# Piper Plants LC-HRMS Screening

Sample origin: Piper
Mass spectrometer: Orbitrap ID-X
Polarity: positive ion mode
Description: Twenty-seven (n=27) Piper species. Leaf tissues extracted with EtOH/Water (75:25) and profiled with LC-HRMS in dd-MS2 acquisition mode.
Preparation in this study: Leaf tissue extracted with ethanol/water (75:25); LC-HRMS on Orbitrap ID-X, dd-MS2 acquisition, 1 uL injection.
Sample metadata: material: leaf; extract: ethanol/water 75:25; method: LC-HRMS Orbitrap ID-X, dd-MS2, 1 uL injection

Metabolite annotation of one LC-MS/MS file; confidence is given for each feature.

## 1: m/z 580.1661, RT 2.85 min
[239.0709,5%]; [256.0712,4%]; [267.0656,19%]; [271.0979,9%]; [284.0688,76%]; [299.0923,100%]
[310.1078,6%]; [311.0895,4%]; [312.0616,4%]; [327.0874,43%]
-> Not annotated.

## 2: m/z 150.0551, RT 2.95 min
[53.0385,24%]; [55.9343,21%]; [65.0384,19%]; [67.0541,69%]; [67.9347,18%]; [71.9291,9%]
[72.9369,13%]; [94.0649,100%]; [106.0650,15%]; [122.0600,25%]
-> Ion formula C8H8NO2+; adduct and structure open. (p = 1.00).
Peak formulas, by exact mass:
- m/z 122.0600 C7H8NO+ loss of CO
- m/z 106.0650 C7H8N+ loss of CO2
- m/z 94.0649 C6H8N+ loss of C2O2
- m/z 67.0541 C5H7+ loss of C3HNO2
- m/z 65.0384 C5H5+ loss of C3H3NO2
- m/z 53.0385 C4H5+ loss of C4H3NO2

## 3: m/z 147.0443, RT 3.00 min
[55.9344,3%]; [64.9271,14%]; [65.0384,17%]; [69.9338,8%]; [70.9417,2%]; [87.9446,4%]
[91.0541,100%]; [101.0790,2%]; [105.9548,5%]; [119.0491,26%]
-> Ion formula C9H7O2+; adduct and structure open. Possibly formed in the source. (p = 1.00).
Peak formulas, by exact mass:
- m/z 119.0491 C8H7O+ loss of CO
- m/z 91.0541 C7H7+ loss of C2O2
- m/z 65.0384 C5H5+ loss of C4H2O2

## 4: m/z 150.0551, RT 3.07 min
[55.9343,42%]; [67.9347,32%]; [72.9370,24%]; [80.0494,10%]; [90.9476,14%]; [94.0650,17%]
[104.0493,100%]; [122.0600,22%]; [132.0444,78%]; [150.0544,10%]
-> Ion C8H8NO2+, likely [M+H]+ of C8H7NO2; structure open. (p = 0.94).
Structure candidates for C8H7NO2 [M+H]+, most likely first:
- 5,6-Dihydroxyindole, Oc1cc2cc[nH]c2cc1O, p=15%
- 3H-indole-2,3-diol, OC1=Nc2ccccc2C1O, p=4%
- none of these, p=81%
Peak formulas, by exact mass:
- m/z 150.0544 C8H8NO2+ (precursor)
- m/z 132.0444 C8H6NO+ loss of H2O
- m/z 122.0600 C7H8NO+ loss of CO
- m/z 104.0493 C7H6N+ loss of CH2O2
- m/z 94.0650 C6H8N+ loss of C2O2
- m/z 80.0494 C5H6N+ loss of C3H2O2

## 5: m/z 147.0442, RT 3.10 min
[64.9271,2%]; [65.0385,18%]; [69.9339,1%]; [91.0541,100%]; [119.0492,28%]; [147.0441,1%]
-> Ion formula C9H7O2+; adduct and structure open. (p = 1.00).
Peak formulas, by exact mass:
- m/z 147.0441 C9H7O2+ (precursor)
- m/z 119.0492 C8H7O+ loss of CO
- m/z 91.0541 C7H7+ loss of C2O2
- m/z 65.0385 C5H5+ loss of C4H2O2

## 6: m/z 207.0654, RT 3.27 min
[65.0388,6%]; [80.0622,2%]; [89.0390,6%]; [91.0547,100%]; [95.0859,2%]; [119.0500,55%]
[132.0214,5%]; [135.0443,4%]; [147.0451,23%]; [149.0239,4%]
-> C11H12O5, seen as [M+H-H2O]+; assigned to Sinapic acid, COc1cc(C=CC(=O)O)cc(OC)c1O. (p = 0.92).
Structure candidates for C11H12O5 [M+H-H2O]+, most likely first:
- Sinapic acid, COc1cc(C=CC(=O)O)cc(OC)c1O, p=92%
- none of these, p=8%
Peak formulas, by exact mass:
- m/z 149.0239 C8H5O3+ loss of C3H6O
- m/z 135.0443 C8H7O2+ loss of C3H4O2
- m/z 119.0500 C8H7O+ loss of C3H4O3
- m/z 91.0547 C7H7+ benzyl/tropylium
- m/z 89.0390 C7H5+
- m/z 65.0388 C5H5+

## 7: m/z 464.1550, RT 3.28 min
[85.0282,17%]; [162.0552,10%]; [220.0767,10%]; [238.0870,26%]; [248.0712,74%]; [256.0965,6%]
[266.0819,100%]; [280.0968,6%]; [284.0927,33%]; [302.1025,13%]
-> Ion C22H26NO10+, likely [M+H]+ of C22H25NO10; structure open. (p = 0.97).
Peak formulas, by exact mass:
- m/z 302.1025 C16H16NO5+
- m/z 280.0968 C17H14NO3+
- m/z 266.0819 C16H12NO3+
- m/z 256.0965 C15H14NO3+
- m/z 248.0712 C16H10NO2+
- m/z 238.0870 C15H12NO2+
- m/z 162.0552 C9H8NO2+
- m/z 85.0282 C4H5O2+

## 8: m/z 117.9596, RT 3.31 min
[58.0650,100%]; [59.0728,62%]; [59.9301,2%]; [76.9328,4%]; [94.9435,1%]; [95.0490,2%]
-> No annotation.

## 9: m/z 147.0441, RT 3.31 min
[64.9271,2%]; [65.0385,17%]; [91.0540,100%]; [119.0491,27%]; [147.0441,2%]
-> Ion formula C9H7O2+; adduct and structure open. Possibly formed in the source. (p = 1.00).
Peak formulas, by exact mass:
- m/z 147.0441 C9H7O2+ (precursor)
- m/z 119.0491 C8H7O+ loss of CO
- m/z 91.0540 C7H7+ loss of C2O2
- m/z 65.0385 C5H5+ loss of C4H2O2

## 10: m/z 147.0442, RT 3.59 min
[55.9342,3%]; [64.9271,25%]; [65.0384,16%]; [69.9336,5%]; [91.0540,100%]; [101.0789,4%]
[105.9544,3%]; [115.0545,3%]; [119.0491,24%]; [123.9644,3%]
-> Ion formula C9H7O2+; adduct and structure open. Possibly formed in the source. (p = 1.00).
Peak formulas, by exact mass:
- m/z 119.0491 C8H7O+ loss of CO
- m/z 91.0540 C7H7+ loss of C2O2
- m/z 65.0384 C5H5+ loss of C4H2O2

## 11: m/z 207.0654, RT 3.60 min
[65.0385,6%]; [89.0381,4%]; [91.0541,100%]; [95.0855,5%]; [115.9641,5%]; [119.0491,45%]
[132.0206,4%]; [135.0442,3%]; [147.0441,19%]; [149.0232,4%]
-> Ion formula C11H11O4+; adduct and structure open. (p = 1.00).
Peak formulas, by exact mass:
- m/z 147.0441 C9H7O2+ loss of C2H4O2
- m/z 119.0491 C8H7O+ loss of C3H4O3
- m/z 91.0541 C7H7+
- m/z 65.0385 C5H5+

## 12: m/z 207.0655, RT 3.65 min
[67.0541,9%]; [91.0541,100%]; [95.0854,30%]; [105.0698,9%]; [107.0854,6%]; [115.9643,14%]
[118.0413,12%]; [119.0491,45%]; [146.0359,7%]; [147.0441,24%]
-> Ion formula C11H11O4+; adduct and structure open. Likely class: Cinnamic acids and derivatives. (p = 1.00).
Peak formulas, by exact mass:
- m/z 147.0441 C9H7O2+ loss of C2H4O2
- m/z 119.0491 C8H7O+ loss of C3H4O3
- m/z 118.0413 C8H6O+•
- m/z 107.0854 C8H11+ loss of C3O4
- m/z 105.0698 C8H9+
- m/z 91.0541 C7H7+
- m/z 67.0541 C5H7+

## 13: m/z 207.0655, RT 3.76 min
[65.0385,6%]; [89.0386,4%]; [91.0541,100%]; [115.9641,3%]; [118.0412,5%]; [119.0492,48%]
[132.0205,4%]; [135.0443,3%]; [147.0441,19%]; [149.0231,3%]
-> Ion formula C11H11O4+; adduct and structure open. Likely class: Cinnamic acids and derivatives. (p = 1.00).
Peak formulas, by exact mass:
- m/z 147.0441 C9H7O2+ loss of C2H4O2
- m/z 119.0492 C8H7O+ loss of C3H4O3
- m/z 91.0541 C7H7+
- m/z 65.0385 C5H5+

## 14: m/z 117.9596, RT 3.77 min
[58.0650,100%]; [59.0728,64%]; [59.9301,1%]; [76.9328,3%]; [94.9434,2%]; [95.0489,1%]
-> No annotation.

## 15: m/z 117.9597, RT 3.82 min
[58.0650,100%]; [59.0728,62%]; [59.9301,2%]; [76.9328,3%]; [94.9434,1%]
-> Unassigned.

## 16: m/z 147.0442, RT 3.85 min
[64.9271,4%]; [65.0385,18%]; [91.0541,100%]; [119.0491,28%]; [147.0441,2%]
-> Ion formula C9H7O2+; adduct and structure open. Possibly formed in the source. (p = 1.00).
Peak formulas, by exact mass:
- m/z 147.0441 C9H7O2+ (precursor)
- m/z 119.0491 C8H7O+ loss of CO
- m/z 91.0541 C7H7+ loss of C2O2
- m/z 65.0385 C5H5+ loss of C4H2O2

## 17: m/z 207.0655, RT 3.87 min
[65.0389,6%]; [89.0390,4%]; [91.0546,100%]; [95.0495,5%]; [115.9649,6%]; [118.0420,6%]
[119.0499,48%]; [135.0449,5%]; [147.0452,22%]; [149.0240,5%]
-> C11H12O5, seen as [M+H-H2O]+; assigned to Sinapic acid, COc1cc(C=CC(=O)O)cc(OC)c1O. Likely class: Cinnamic acids and derivatives. (p = 0.93).
Structure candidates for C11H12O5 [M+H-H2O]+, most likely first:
- Sinapic acid, COc1cc(C=CC(=O)O)cc(OC)c1O, p=93%
- none of these, p=7%
Peak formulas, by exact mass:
- m/z 149.0240 C8H5O3+ loss of C3H6O
- m/z 135.0449 C8H7O2+ loss of C3H4O2
- m/z 119.0499 C8H7O+ loss of C3H4O3
- m/z 95.0495 C6H7O+
- m/z 91.0546 C7H7+ benzyl/tropylium
- m/z 89.0390 C7H5+
- m/z 65.0389 C5H5+

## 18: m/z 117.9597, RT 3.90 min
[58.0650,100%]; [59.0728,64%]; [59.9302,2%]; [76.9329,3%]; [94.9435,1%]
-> No annotation.

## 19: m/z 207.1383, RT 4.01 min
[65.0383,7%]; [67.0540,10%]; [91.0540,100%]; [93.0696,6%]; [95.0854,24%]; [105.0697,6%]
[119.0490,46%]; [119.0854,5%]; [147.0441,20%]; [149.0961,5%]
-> Ion formula C13H19O2+; adduct and structure open. (p = 1.00).
Peak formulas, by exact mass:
- m/z 149.0961 C10H13O+ loss of C3H6O
- m/z 119.0854 C9H11+ loss of C4H8O2
- m/z 119.0490 C8H7O+ loss of C5H12O
- m/z 105.0697 C8H9+
- m/z 95.0854 C7H11+
- m/z 93.0696 C7H9+
- m/z 91.0540 C7H7+
- m/z 67.0540 C5H7+
- m/z 65.0383 C5H5+

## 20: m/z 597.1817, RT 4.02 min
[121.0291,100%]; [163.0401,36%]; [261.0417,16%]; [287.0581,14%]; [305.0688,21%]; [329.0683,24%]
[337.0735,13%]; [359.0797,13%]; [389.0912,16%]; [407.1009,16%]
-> No annotation.

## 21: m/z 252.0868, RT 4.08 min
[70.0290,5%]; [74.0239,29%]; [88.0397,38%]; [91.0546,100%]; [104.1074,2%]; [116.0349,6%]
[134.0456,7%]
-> Level 2: Phenylacetylaspartic acid | C12H13NO5 | [M+H]+ | O=C(O)CC(NC(=O)Cc1ccccc1)C(=O)O Regioisomers cannot be ruled out by MS2.
Peak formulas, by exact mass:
- m/z 134.0456 C4H8NO4+ (*NC(CC(=O)O)C(=O)O)
- m/z 116.0349 C4H6NO3+
- m/z 91.0546 C7H7+ benzyl/tropylium
- m/z 88.0397 C3H6NO2+
- m/z 74.0239 C2H4NO2+
- m/z 70.0290 C3H4NO+

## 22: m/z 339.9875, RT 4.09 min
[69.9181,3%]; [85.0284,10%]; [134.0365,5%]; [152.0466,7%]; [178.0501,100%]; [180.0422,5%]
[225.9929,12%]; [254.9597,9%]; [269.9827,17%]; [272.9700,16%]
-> Unassigned.

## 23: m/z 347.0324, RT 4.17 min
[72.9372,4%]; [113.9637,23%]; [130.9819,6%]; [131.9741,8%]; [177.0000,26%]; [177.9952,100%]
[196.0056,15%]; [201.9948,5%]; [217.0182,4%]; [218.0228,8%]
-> No confident match or formula.

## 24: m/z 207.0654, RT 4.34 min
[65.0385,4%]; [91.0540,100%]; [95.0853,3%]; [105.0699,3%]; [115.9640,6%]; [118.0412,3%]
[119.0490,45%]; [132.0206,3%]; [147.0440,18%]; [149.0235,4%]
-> Ion formula C11H11O4+; adduct and structure open. Likely class: Cinnamic acids and derivatives. (p = 1.00).
Peak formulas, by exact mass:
- m/z 149.0235 C8H5O3+ loss of C3H6O
- m/z 147.0440 C9H7O2+ loss of C2H4O2
- m/z 119.0490 C8H7O+ loss of C3H4O3
- m/z 91.0540 C7H7+
- m/z 65.0385 C5H5+

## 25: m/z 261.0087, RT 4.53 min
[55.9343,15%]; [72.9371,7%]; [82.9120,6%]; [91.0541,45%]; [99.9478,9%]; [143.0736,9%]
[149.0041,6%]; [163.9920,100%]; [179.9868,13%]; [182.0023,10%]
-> No annotation.

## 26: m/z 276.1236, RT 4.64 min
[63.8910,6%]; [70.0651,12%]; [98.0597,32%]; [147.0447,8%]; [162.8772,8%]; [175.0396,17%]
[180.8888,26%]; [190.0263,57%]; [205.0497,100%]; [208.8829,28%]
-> Ion C15H18NO4+, likely [M+H]+ of C15H17NO4; structure open. (p = 0.98).
Structure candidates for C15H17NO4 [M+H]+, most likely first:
- COc1cc2c(cc1C=CC(=O)N1CCCC1)OCO2, p=20%
- COc1cc(C=CC(=O)N2CCCC2)cc2c1OCO2, p=5%
- none of these, p=75%
Peak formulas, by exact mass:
- m/z 205.0497 C11H9O4+ loss of C4H9N
- m/z 190.0263 C10H6O4+•
- m/z 175.0396 C10H7O3+
- m/z 147.0447 C9H7O2+
- m/z 98.0597 C5H8NO+
- m/z 70.0651 C4H8N+

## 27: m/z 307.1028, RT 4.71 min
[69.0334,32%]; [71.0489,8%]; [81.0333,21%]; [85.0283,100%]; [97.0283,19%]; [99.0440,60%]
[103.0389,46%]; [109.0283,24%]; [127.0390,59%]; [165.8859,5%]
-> Ion formula C12H19O9+; adduct and structure open. (p = 1.00).
Peak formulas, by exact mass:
- m/z 127.0390 C6H7O3+
- m/z 109.0283 C6H5O2+
- m/z 103.0389 C4H7O3+
- m/z 99.0440 C5H7O2+
- m/z 97.0283 C5H5O2+
- m/z 85.0283 C4H5O2+
- m/z 81.0333 C5H5O+
- m/z 71.0489 C4H7O+
- m/z 69.0334 C4H5O+

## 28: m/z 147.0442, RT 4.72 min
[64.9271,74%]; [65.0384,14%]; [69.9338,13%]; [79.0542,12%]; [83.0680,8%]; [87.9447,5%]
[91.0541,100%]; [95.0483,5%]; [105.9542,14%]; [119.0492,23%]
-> Ion formula C9H7O2+; adduct and structure open. Possibly formed in the source. (p = 1.00).
Peak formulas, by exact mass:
- m/z 119.0492 C8H7O+ loss of CO
- m/z 91.0541 C7H7+ loss of C2O2
- m/z 65.0384 C5H5+ loss of C4H2O2

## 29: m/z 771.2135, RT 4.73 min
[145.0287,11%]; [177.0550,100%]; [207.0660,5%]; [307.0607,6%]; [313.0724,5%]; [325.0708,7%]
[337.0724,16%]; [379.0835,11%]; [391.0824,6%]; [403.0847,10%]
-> Ion formula C37H39O18+; adduct and structure open. (p = 1.00).
Peak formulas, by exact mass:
- m/z 325.0708 C18H13O6+
- m/z 307.0607 C18H11O5+
- m/z 207.0660 C11H11O4+
- m/z 177.0550 C10H9O3+
- m/z 145.0287 C9H5O2+

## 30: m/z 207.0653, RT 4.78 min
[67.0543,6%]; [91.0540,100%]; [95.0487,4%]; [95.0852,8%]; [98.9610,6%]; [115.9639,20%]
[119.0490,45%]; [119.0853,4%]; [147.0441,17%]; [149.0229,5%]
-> Ion formula C11H11O4+; adduct and structure open. (p = 1.00).
Peak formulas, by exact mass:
- m/z 149.0229 C8H5O3+ loss of C3H6O
- m/z 147.0441 C9H7O2+ loss of C2H4O2
- m/z 119.0853 C9H11+ loss of C2O4
- m/z 119.0490 C8H7O+ loss of C3H4O3
- m/z 95.0487 C6H7O+
- m/z 91.0540 C7H7+
- m/z 67.0543 C5H7+

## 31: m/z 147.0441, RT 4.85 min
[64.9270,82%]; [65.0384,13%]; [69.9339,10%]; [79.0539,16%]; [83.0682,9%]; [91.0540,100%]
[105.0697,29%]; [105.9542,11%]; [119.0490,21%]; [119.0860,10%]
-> Ion formula C9H7O2+; adduct and structure open. (p = 1.00).
Peak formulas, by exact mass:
- m/z 119.0490 C8H7O+ loss of CO
- m/z 91.0540 C7H7+ loss of C2O2
- m/z 65.0384 C5H5+ loss of C4H2O2

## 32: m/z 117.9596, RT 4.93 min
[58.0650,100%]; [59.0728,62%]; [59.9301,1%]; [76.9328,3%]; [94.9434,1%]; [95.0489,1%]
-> Not annotated.

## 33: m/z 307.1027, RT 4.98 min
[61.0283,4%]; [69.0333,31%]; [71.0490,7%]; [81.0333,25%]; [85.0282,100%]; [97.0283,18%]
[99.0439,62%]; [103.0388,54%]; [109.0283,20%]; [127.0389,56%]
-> Ion formula C12H19O9+; adduct and structure open. (p = 1.00).
Peak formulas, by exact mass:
- m/z 127.0389 C6H7O3+
- m/z 109.0283 C6H5O2+
- m/z 103.0388 C4H7O3+
- m/z 99.0439 C5H7O2+
- m/z 97.0283 C5H5O2+
- m/z 85.0282 C4H5O2+
- m/z 81.0333 C5H5O+
- m/z 71.0490 C4H7O+
- m/z 69.0333 C4H5O+

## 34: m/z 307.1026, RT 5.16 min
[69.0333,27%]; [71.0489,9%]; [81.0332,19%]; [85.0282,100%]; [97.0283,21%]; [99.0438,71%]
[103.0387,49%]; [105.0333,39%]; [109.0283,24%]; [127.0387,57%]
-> Ion formula C12H19O9+; adduct and structure open. (p = 1.00).
Peak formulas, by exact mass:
- m/z 127.0387 C6H7O3+
- m/z 109.0283 C6H5O2+
- m/z 105.0333 C7H5O+
- m/z 103.0387 C4H7O3+
- m/z 99.0438 C5H7O2+
- m/z 97.0283 C5H5O2+
- m/z 85.0282 C4H5O2+
- m/z 81.0332 C5H5O+
- m/z 71.0489 C4H7O+
- m/z 69.0333 C4H5O+

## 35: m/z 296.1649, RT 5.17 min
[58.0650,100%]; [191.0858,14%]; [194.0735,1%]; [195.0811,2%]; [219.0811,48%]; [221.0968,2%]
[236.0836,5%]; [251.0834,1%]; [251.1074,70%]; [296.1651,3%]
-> Ion C19H22NO2+, likely [M]+ of C19H22NO2; structure open. Likely class: Aporphines. (p = 0.98).
Structure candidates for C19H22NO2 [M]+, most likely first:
- COc1ccc2c(c1O)-c1cccc3c1C(C2)[N+](C)(C)CC3, p=14%
- COc1cc2c3c(c1O)-c1ccccc1CC3[N+](C)(C)CC2 (in silico), p=12%
- Annonamine, COc1c(O)cc2c3c1-c1ccccc1CC3[N+](C)(C)CC2, p=8%
- none of these, p=66%
Peak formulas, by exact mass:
- m/z 296.1651 C19H22NO2+ (precursor)
- m/z 251.1074 C17H15O2+ loss of C2H7N
- m/z 219.0811 C16H11O+ loss of C3H11NO
- m/z 191.0858 C15H11+
- m/z 58.0650 C3H8N+

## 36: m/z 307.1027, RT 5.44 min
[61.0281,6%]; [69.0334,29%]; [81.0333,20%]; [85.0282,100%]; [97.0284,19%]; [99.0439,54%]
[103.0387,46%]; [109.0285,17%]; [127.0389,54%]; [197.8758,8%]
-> Ion formula C12H19O9+; adduct and structure open. (p = 1.00).
Peak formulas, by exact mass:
- m/z 127.0389 C6H7O3+
- m/z 109.0285 C6H5O2+
- m/z 103.0387 C4H7O3+
- m/z 99.0439 C5H7O2+
- m/z 97.0284 C5H5O2+
- m/z 85.0282 C4H5O2+
- m/z 81.0333 C5H5O+
- m/z 69.0334 C4H5O+
- m/z 61.0281 C2H5O2+

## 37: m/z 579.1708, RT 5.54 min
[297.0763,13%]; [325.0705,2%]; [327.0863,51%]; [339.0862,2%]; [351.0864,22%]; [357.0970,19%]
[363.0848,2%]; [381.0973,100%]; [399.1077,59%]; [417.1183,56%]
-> Ion C27H31O14+, likely [M+H]+ of C27H30O14; structure open. Likely class: Flavonoids. (p = 0.98).
Peak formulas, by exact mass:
- m/z 417.1183 C21H21O9+
- m/z 399.1077 C21H19O8+
- m/z 381.0973 C21H17O7+
- m/z 357.0970 C19H17O7+
- m/z 351.0864 C20H15O6+
- m/z 327.0863 C18H15O6+
- m/z 297.0763 C17H13O5+

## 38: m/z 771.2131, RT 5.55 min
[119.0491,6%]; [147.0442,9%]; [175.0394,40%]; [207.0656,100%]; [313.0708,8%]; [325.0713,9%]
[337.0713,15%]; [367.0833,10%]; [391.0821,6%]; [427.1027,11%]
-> Ion formula C37H39O18+; adduct and structure open. Likely class: Flavonoids. (p = 1.00).
Peak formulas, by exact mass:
- m/z 427.1027 C22H19O9+
- m/z 391.0821 C22H15O7+
- m/z 337.0713 C19H13O6+
- m/z 325.0713 C18H13O6+
- m/z 313.0708 C17H13O6+
- m/z 207.0656 C11H11O4+
- m/z 175.0394 C10H7O3+
- m/z 147.0442 C9H7O2+
- m/z 119.0491 C8H7O+
